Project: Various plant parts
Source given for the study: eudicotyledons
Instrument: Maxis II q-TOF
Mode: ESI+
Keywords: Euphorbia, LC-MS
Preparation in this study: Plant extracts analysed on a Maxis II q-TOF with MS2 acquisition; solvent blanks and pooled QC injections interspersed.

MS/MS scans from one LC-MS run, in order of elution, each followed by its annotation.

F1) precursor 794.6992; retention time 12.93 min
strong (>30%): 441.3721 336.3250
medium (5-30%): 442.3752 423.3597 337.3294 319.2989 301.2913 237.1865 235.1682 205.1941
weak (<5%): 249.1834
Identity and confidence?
Unassigned.

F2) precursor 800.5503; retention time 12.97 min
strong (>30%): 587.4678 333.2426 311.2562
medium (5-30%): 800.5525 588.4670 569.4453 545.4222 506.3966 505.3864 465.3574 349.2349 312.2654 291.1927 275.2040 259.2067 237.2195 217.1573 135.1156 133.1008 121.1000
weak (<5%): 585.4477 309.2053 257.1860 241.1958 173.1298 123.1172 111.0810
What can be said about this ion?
Unassigned.

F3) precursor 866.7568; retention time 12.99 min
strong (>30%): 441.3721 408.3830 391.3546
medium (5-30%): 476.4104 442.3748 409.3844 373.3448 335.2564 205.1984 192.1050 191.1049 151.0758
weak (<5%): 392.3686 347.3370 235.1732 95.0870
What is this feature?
No confident match or formula.
